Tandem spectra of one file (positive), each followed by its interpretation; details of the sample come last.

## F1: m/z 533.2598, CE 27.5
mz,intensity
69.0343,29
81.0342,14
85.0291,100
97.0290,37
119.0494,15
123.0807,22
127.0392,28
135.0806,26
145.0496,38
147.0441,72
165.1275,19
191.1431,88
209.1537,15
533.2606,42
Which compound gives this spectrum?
The ion is C25H41O12+.
Annotated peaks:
m/z 69.0343 C4H5O+
m/z 81.0342 C5H5O+
m/z 85.0291 C4H5O2+
m/z 97.0290 C5H5O2+
m/z 119.0494 C8H7O+
m/z 123.0807 C8H11O+
m/z 127.0392 C6H7O3+
m/z 135.0806 C9H11O+
m/z 145.0496 C6H9O4+
m/z 147.0441 C9H7O2+
m/z 165.1275 C11H17O+
m/z 191.1431 C13H19O+
m/z 209.1537 C13H21O2+
m/z 533.2606 precursor

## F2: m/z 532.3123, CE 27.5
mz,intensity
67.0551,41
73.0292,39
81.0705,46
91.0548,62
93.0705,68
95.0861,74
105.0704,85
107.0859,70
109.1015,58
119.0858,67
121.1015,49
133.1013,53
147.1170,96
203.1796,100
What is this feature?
C26H46NO10+; most likely C26H42O10 as [M+NH4]+. No structure assigned.
Annotated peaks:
m/z 67.0551 C5H7+
m/z 73.0292 C3H5O2+
m/z 81.0705 C6H9+
m/z 91.0548 C7H7+
m/z 93.0705 C7H9+
m/z 95.0861 C7H11+
m/z 105.0704 C8H9+
m/z 107.0859 C8H11+
m/z 109.1015 C8H13+
m/z 119.0858 C9H11+
m/z 121.1015 C9H13+
m/z 133.1013 C10H13+
m/z 147.1170 C11H15+
m/z 203.1796 C15H23+

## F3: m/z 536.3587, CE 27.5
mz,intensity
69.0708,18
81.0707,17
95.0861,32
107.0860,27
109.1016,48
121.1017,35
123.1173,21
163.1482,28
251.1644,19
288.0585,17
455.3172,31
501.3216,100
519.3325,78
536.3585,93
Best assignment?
Ion formula probably C30H50NO7+.
Annotated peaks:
m/z 69.0708 C5H9+
m/z 81.0707 C6H9+
m/z 95.0861 C7H11+
m/z 107.0860 C8H11+
m/z 109.1016 C8H13+
m/z 121.1017 C9H13+
m/z 123.1173 C9H15+
m/z 163.1482 C12H19+
m/z 251.1644 C15H23O3+
m/z 455.3172 C29H43O4+
m/z 501.3216 C30H45O6+
m/z 519.3325 C30H47O7+
m/z 536.3585 precursor

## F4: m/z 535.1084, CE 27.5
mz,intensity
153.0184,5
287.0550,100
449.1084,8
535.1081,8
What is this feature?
C24H23O14+; most likely C24H22O14 as [M+H]+. No structure assigned.
Annotated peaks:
m/z 153.0184 C7H5O4+
m/z 287.0550 C15H11O6+
m/z 449.1084 C21H21O11+
m/z 535.1081 precursor

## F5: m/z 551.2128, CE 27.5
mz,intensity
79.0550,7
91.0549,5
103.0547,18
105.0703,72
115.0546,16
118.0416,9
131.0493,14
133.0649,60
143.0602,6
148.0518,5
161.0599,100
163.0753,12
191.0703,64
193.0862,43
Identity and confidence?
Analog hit: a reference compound | COc1ccc(C(OC2OC(CO)C(O)C(O)C2O)C(CO)Oc2ccc(C=CCO)cc2OC)cc1O | [M+H-H2O]+ | delta +30.0106 | +CH2O. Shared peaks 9, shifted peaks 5. Ion formula C27H35O12+. The scaffold is a hypothesis. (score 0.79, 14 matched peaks).
Annotated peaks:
m/z 79.0550 C6H7+
m/z 91.0549 C7H7+
m/z 103.0547 C8H7+
m/z 105.0703 C8H9+
m/z 115.0546 C9H7+
m/z 131.0493 C9H7O+
m/z 133.0649 C9H9O+
m/z 161.0599 C10H9O2+
m/z 163.0753 C10H11O2+
m/z 191.0703 C11H11O3+
m/z 193.0862 C11H13O3+

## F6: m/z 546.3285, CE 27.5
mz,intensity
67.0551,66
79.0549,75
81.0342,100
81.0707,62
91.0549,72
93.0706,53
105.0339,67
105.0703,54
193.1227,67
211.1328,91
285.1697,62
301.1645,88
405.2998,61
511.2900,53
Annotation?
C27H48NO10+; most likely C27H44O10 as [M+NH4]+. No structure assigned.
Annotated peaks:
m/z 67.0551 C5H7+
m/z 79.0549 C6H7+
m/z 81.0342 C5H5O+
m/z 81.0707 C6H9+
m/z 91.0549 C7H7+
m/z 93.0706 C7H9+
m/z 105.0339 C7H5O+
m/z 105.0703 C8H9+
m/z 193.1227 C12H17O2+
m/z 211.1328 C12H19O3+
m/z 285.1697 C15H25O5+
m/z 301.1645 C15H25O6+
m/z 405.2998 C25H41O4+
m/z 511.2900 C27H43O9+

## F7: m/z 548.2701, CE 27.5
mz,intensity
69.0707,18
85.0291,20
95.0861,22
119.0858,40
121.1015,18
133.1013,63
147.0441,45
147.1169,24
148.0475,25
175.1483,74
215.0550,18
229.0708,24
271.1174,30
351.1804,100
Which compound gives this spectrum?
C25H42NO12+; most likely C25H38O12 as [M+NH4]+. No structure assigned.
Annotated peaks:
m/z 69.0707 C5H9+
m/z 85.0291 C4H5O2+
m/z 95.0861 C7H11+
m/z 119.0858 C9H11+
m/z 121.1015 C9H13+
m/z 133.1013 C10H13+
m/z 147.0441 C9H7O2+
m/z 147.1169 C11H15+
m/z 175.1483 C13H19+
m/z 215.0550 C9H11O6+
m/z 229.0708 C10H13O6+
m/z 271.1174 C13H19O6+
m/z 351.1804 C19H27O6+

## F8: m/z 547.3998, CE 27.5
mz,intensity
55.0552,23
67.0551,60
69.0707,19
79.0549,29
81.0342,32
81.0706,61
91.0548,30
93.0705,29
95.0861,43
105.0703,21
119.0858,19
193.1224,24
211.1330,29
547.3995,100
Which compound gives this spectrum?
Ion formula probably C33H55O6+.
Annotated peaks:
m/z 55.0552 C4H7+
m/z 67.0551 C5H7+
m/z 69.0707 C5H9+
m/z 79.0549 C6H7+
m/z 81.0342 C5H5O+
m/z 81.0706 C6H9+
m/z 91.0548 C7H7+
m/z 93.0705 C7H9+
m/z 95.0861 C7H11+
m/z 105.0703 C8H9+
m/z 119.0858 C9H11+
m/z 193.1224 C12H17O2+
m/z 211.1330 C12H19O3+
m/z 547.3995 precursor

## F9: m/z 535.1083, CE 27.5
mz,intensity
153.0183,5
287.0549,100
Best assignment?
The ion is C24H23O14+. Class: Flavonoids.
Annotated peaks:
m/z 153.0183 C7H5O4+
m/z 287.0549 C15H11O6+

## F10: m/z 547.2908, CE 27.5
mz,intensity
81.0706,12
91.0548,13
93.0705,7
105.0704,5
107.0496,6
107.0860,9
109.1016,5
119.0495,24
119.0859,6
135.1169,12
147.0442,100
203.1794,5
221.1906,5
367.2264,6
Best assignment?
The ion is C30H43O9+.
Annotated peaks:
m/z 81.0706 C6H9+
m/z 91.0548 C7H7+
m/z 93.0705 C7H9+
m/z 105.0704 C8H9+
m/z 107.0496 C7H7O+
m/z 107.0860 C8H11+
m/z 109.1016 C8H13+
m/z 119.0495 C8H7O+
m/z 119.0859 C9H11+
m/z 135.1169 C10H15+
m/z 147.0442 C9H7O2+
m/z 203.1794 C15H23+
m/z 221.1906 C15H25O+
m/z 367.2264 C24H31O3+

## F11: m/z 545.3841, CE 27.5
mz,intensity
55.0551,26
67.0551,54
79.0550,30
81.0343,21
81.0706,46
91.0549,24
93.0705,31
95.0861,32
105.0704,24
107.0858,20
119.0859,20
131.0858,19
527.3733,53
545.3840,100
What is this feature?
The ion is C33H53O6+.
Annotated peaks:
m/z 55.0551 C4H7+
m/z 67.0551 C5H7+
m/z 79.0550 C6H7+
m/z 81.0343 C5H5O+
m/z 81.0706 C6H9+
m/z 91.0549 C7H7+
m/z 93.0705 C7H9+
m/z 95.0861 C7H11+
m/z 105.0704 C8H9+
m/z 107.0858 C8H11+
m/z 119.0859 C9H11+
m/z 131.0858 C10H11+
m/z 527.3733 C33H51O5+
m/z 545.3840 precursor

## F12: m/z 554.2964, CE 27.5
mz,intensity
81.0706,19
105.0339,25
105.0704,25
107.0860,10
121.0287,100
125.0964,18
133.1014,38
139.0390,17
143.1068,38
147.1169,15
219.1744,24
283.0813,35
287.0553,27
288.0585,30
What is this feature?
C28H44NO10+; most likely C28H40O10 as [M+NH4]+. No structure assigned.
Annotated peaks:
m/z 81.0706 C6H9+
m/z 105.0339 C7H5O+
m/z 105.0704 C8H9+
m/z 107.0860 C8H11+
m/z 121.0287 C7H5O2+
m/z 125.0964 C8H13O+
m/z 133.1014 C10H13+
m/z 139.0390 C7H7O3+
m/z 143.1068 C8H15O2+
m/z 147.1169 C11H15+
m/z 219.1744 C15H23O+
m/z 283.0813 C13H15O7+
m/z 287.0553 C15H11O6+

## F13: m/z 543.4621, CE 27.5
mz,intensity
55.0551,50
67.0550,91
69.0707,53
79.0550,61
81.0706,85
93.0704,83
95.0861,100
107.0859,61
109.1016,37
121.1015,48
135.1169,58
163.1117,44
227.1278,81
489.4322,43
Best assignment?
Best formula C32H62O6 as [M+H]+; not identified further.
Annotated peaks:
m/z 55.0551 C4H7+
m/z 67.0550 C5H7+
m/z 69.0707 C5H9+
m/z 79.0550 C6H7+
m/z 81.0706 C6H9+
m/z 93.0704 C7H9+
m/z 95.0861 C7H11+
m/z 107.0859 C8H11+
m/z 109.1016 C8H13+
m/z 121.1015 C9H13+
m/z 135.1169 C10H15+
m/z 163.1117 C11H15O+
m/z 227.1278 C12H19O4+
m/z 489.4322 C32H57O3+

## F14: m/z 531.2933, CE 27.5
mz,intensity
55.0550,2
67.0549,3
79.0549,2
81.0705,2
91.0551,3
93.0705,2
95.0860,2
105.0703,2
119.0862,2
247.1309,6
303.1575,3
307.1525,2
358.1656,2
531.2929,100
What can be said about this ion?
C28H44NaO8+; most likely C28H44O8 as [M+Na]+. No structure assigned.
Annotated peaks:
m/z 55.0550 C4H7+
m/z 67.0549 C5H7+
m/z 79.0549 C6H7+
m/z 81.0705 C6H9+
m/z 91.0551 C7H7+
m/z 93.0705 C7H9+
m/z 95.0860 C7H11+
m/z 105.0703 C8H9+
m/z 119.0862 C9H11+
m/z 247.1309 C13H20NaO3+
m/z 303.1575 C16H24NaO4+
m/z 307.1525 C15H24NaO5+
m/z 531.2929 precursor

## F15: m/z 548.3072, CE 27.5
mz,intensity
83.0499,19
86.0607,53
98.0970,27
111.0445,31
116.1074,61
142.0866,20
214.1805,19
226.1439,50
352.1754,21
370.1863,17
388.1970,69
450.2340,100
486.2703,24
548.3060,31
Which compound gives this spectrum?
Ion formula probably C26H46NO11+.
Annotated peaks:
m/z 83.0499 C5H7O+
m/z 86.0607 C4H8NO+
m/z 98.0970 C6H12N+
m/z 111.0445 C6H7O2+
m/z 116.1074 C6H14NO+
m/z 142.0866 C7H12NO2+
m/z 214.1805 C12H24NO2+
m/z 226.1439 C12H20NO3+
m/z 370.1863 C18H28NO7+
m/z 388.1970 C18H30NO8+
m/z 450.2340 C20H36NO10+
m/z 486.2703 C24H40NO9+
m/z 548.3060 precursor

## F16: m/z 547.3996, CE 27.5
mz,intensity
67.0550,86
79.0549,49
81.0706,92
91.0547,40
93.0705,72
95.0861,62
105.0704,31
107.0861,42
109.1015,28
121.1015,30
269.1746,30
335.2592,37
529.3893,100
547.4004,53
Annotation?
Ion formula probably C33H55O6+.
Annotated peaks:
m/z 67.0550 C5H7+
m/z 79.0549 C6H7+
m/z 81.0706 C6H9+
m/z 91.0547 C7H7+
m/z 93.0705 C7H9+
m/z 95.0861 C7H11+
m/z 105.0704 C8H9+
m/z 107.0861 C8H11+
m/z 109.1015 C8H13+
m/z 121.1015 C9H13+
m/z 269.1746 C15H25O4+
m/z 335.2592 C21H35O3+
m/z 529.3893 C33H53O5+
m/z 547.4004 precursor

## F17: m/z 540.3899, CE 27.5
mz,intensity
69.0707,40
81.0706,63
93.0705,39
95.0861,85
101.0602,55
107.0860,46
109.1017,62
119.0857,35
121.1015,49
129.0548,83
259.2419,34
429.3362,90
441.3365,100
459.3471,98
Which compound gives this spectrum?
C30H54NO7+; most likely C30H50O7 as [M+NH4]+. No structure assigned.
Annotated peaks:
m/z 69.0707 C5H9+
m/z 81.0706 C6H9+
m/z 93.0705 C7H9+
m/z 95.0861 C7H11+
m/z 101.0602 C5H9O2+
m/z 107.0860 C8H11+
m/z 109.1017 C8H13+
m/z 119.0857 C9H11+
m/z 121.1015 C9H13+
m/z 129.0548 C6H9O3+
m/z 259.2419 C19H31+
m/z 429.3362 C28H45O3+
m/z 441.3365 C29H45O3+
m/z 459.3471 C29H47O4+

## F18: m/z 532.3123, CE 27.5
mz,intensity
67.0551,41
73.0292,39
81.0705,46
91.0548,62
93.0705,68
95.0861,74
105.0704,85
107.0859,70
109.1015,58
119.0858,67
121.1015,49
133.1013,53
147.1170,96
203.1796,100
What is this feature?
C26H46NO10+; most likely C26H42O10 as [M+NH4]+. No structure assigned.
Annotated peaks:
m/z 67.0551 C5H7+
m/z 73.0292 C3H5O2+
m/z 81.0705 C6H9+
m/z 91.0548 C7H7+
m/z 93.0705 C7H9+
m/z 95.0861 C7H11+
m/z 105.0704 C8H9+
m/z 107.0859 C8H11+
m/z 109.1015 C8H13+
m/z 119.0858 C9H11+
m/z 121.1015 C9H13+
m/z 133.1013 C10H13+
m/z 147.1170 C11H15+
m/z 203.1796 C15H23+

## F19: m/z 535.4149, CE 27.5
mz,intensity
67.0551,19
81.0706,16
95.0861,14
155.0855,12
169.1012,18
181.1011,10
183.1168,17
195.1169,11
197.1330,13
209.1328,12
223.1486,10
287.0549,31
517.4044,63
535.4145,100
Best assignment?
The ion is C36H55O3+.
Annotated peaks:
m/z 67.0551 C5H7+
m/z 81.0706 C6H9+
m/z 95.0861 C7H11+
m/z 155.0855 C12H11+
m/z 169.1012 C13H13+
m/z 181.1011 C14H13+
m/z 183.1168 C14H15+
m/z 195.1169 C15H15+
m/z 197.1330 C15H17+
m/z 209.1328 C16H17+
m/z 223.1486 C17H19+
m/z 517.4044 C36H53O2+
m/z 535.4145 precursor

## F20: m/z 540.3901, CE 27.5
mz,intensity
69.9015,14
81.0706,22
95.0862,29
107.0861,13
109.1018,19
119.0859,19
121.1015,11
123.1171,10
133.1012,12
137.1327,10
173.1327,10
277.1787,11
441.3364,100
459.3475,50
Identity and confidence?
C30H54NO7+; most likely C30H50O7 as [M+NH4]+. No structure assigned.
Annotated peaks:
m/z 81.0706 C6H9+
m/z 95.0862 C7H11+
m/z 107.0861 C8H11+
m/z 109.1018 C8H13+
m/z 119.0859 C9H11+
m/z 121.1015 C9H13+
m/z 123.1171 C9H15+
m/z 133.1012 C10H13+
m/z 137.1327 C10H17+
m/z 173.1327 C13H17+
m/z 441.3364 C29H45O3+
m/z 459.3475 C29H47O4+

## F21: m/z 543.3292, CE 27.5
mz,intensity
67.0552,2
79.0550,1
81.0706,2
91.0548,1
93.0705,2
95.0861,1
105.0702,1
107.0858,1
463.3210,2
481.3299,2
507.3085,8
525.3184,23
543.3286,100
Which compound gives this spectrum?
C30H48NaO7+; most likely C30H48O7 as [M+Na]+. No structure assigned.
Annotated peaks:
m/z 67.0552 C5H7+
m/z 79.0550 C6H7+
m/z 81.0706 C6H9+
m/z 91.0548 C7H7+
m/z 93.0705 C7H9+
m/z 95.0861 C7H11+
m/z 105.0702 C8H9+
m/z 107.0858 C8H11+
m/z 463.3210 C29H44NaO3+
m/z 481.3299 C29H46NaO4+
m/z 525.3184 C30H46NaO6+
m/z 543.3286 precursor

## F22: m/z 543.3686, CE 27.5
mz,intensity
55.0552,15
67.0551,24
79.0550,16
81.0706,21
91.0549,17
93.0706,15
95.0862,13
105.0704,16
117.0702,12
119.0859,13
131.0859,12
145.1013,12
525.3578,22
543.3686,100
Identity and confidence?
The ion is C33H51O6+.
Annotated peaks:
m/z 55.0552 C4H7+
m/z 67.0551 C5H7+
m/z 79.0550 C6H7+
m/z 81.0706 C6H9+
m/z 91.0549 C7H7+
m/z 93.0706 C7H9+
m/z 95.0862 C7H11+
m/z 105.0704 C8H9+
m/z 117.0702 C9H9+
m/z 119.0859 C9H11+
m/z 131.0859 C10H11+
m/z 145.1013 C11H13+
m/z 525.3578 C33H49O5+
m/z 543.3686 precursor

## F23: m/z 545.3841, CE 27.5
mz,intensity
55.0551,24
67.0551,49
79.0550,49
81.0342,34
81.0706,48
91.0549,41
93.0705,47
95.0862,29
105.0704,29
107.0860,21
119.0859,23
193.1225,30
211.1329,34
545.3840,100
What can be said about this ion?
The ion is C33H53O6+.
Annotated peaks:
m/z 55.0551 C4H7+
m/z 67.0551 C5H7+
m/z 79.0550 C6H7+
m/z 81.0342 C5H5O+
m/z 81.0706 C6H9+
m/z 91.0549 C7H7+
m/z 93.0705 C7H9+
m/z 95.0862 C7H11+
m/z 105.0704 C8H9+
m/z 107.0860 C8H11+
m/z 119.0859 C9H11+
m/z 193.1225 C12H17O2+
m/z 211.1329 C12H19O3+
m/z 545.3840 precursor

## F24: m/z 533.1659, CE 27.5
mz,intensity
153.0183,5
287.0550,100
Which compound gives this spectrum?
The ion is C26H29O12+.
Annotated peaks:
m/z 153.0183 C7H5O4+
m/z 287.0550 C15H11O6+
Possible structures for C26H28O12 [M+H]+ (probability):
Luteolin 7-[6''-(2-methylbutyryl)glucoside], CCC(C)C(=O)OCC1OC(Oc2cc(O)c3c(=O)cc(-c4ccc(O)c(O)c4)oc3c2)C(O)C(O)C1O (0.13)
CCCCC(=O)Oc1oc2cc(OC3OC(CO)C(O)C(O)C3O)cc(O)c2c(=O)c1-c1ccc(O)cc1 (0.03)
not listed (0.84)

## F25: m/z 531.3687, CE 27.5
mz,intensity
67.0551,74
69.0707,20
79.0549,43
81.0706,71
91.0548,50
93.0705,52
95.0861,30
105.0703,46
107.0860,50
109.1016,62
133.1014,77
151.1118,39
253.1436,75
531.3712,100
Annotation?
The ion is C32H51O6+.
Annotated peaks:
m/z 67.0551 C5H7+
m/z 69.0707 C5H9+
m/z 79.0549 C6H7+
m/z 81.0706 C6H9+
m/z 91.0548 C7H7+
m/z 93.0705 C7H9+
m/z 95.0861 C7H11+
m/z 105.0703 C8H9+
m/z 107.0860 C8H11+
m/z 109.1016 C8H13+
m/z 133.1014 C10H13+
m/z 151.1118 C10H15O+
m/z 253.1436 C14H21O4+
m/z 531.3712 precursor

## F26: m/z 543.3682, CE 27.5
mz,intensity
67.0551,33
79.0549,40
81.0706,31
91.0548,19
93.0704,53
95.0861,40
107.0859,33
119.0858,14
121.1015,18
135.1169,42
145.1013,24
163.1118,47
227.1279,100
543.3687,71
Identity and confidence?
The ion is C33H51O6+.
Annotated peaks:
m/z 67.0551 C5H7+
m/z 79.0549 C6H7+
m/z 81.0706 C6H9+
m/z 91.0548 C7H7+
m/z 93.0704 C7H9+
m/z 95.0861 C7H11+
m/z 107.0859 C8H11+
m/z 119.0858 C9H11+
m/z 121.1015 C9H13+
m/z 135.1169 C10H15+
m/z 145.1013 C11H13+
m/z 163.1118 C11H15O+
m/z 227.1279 C12H19O4+
m/z 543.3687 precursor

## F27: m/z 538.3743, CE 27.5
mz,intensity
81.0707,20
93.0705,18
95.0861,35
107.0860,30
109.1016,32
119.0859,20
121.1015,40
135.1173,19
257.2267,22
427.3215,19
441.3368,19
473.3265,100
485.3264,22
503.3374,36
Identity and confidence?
C30H52NO7+; most likely C30H48O7 as [M+NH4]+. No structure assigned.
Annotated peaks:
m/z 81.0707 C6H9+
m/z 93.0705 C7H9+
m/z 95.0861 C7H11+
m/z 107.0860 C8H11+
m/z 109.1016 C8H13+
m/z 119.0859 C9H11+
m/z 121.1015 C9H13+
m/z 135.1173 C10H15+
m/z 257.2267 C19H29+
m/z 427.3215 C28H43O3+
m/z 441.3368 C29H45O3+
m/z 473.3265 C29H45O5+
m/z 485.3264 C30H45O5+
m/z 503.3374 C30H47O6+

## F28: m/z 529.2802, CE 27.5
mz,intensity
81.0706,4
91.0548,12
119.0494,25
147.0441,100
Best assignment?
Ion formula probably C30H41O8+.
Annotated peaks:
m/z 81.0706 C6H9+
m/z 91.0548 C7H7+
m/z 119.0494 C8H7O+
m/z 147.0441 C9H7O2+

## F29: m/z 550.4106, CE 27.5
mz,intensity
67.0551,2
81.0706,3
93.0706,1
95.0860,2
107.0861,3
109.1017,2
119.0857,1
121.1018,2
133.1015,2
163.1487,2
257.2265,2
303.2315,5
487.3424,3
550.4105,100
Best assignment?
The ion is C32H56NO6+.
Annotated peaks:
m/z 67.0551 C5H7+
m/z 81.0706 C6H9+
m/z 93.0706 C7H9+
m/z 95.0860 C7H11+
m/z 107.0861 C8H11+
m/z 109.1017 C8H13+
m/z 119.0857 C9H11+
m/z 121.1018 C9H13+
m/z 133.1015 C10H13+
m/z 163.1487 C12H19+
m/z 257.2265 C19H29+
m/z 303.2315 C20H31O2+
m/z 487.3424 C30H47O5+
m/z 550.4105 precursor

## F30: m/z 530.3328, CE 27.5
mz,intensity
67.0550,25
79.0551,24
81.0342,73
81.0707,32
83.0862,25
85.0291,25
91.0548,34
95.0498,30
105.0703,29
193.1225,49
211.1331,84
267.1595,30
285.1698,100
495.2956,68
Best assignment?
C27H48NO9+; most likely C27H44O9 as [M+NH4]+. No structure assigned.
Annotated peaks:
m/z 67.0550 C5H7+
m/z 79.0551 C6H7+
m/z 81.0342 C5H5O+
m/z 81.0707 C6H9+
m/z 83.0862 C6H11+
m/z 85.0291 C4H5O2+
m/z 91.0548 C7H7+
m/z 95.0498 C6H7O+
m/z 105.0703 C8H9+
m/z 193.1225 C12H17O2+
m/z 211.1331 C12H19O3+
m/z 267.1595 C15H23O4+
m/z 285.1698 C15H25O5+
m/z 495.2956 C27H43O8+

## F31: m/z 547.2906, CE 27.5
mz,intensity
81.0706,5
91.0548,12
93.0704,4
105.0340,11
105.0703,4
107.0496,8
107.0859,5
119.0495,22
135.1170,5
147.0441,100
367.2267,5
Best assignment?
The ion is C30H43O9+.
Annotated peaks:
m/z 81.0706 C6H9+
m/z 91.0548 C7H7+
m/z 93.0704 C7H9+
m/z 105.0340 C7H5O+
m/z 105.0703 C8H9+
m/z 107.0496 C7H7O+
m/z 107.0859 C8H11+
m/z 119.0495 C8H7O+
m/z 135.1170 C10H15+
m/z 147.0441 C9H7O2+
m/z 367.2267 C24H31O3+

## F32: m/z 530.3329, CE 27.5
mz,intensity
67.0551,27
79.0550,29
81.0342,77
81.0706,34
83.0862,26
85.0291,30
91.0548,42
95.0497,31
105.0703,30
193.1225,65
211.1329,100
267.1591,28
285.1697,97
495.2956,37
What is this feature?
C27H48NO9+; most likely C27H44O9 as [M+NH4]+. No structure assigned.
Annotated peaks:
m/z 67.0551 C5H7+
m/z 79.0550 C6H7+
m/z 81.0342 C5H5O+
m/z 81.0706 C6H9+
m/z 83.0862 C6H11+
m/z 85.0291 C4H5O2+
m/z 91.0548 C7H7+
m/z 95.0497 C6H7O+
m/z 105.0703 C8H9+
m/z 193.1225 C12H17O2+
m/z 211.1329 C12H19O3+
m/z 267.1591 C15H23O4+
m/z 285.1697 C15H25O5+
m/z 495.2956 C27H43O8+

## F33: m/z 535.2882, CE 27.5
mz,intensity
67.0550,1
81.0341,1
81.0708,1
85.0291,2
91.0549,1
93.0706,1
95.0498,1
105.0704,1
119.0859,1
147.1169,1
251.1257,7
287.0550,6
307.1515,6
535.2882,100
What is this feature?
C27H44NaO9+; most likely C27H44O9 as [M+Na]+. No structure assigned.
Annotated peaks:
m/z 67.0550 C5H7+
m/z 81.0341 C5H5O+
m/z 81.0708 C6H9+
m/z 85.0291 C4H5O2+
m/z 91.0549 C7H7+
m/z 93.0706 C7H9+
m/z 95.0498 C6H7O+
m/z 105.0704 C8H9+
m/z 119.0859 C9H11+
m/z 147.1169 C11H15+
m/z 251.1257 C12H20NaO4+
m/z 307.1515 C15H24NaO5+
m/z 535.2882 precursor

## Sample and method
Species named by the depositors: Salix chienii
Acquired on: Q Exactive
Title: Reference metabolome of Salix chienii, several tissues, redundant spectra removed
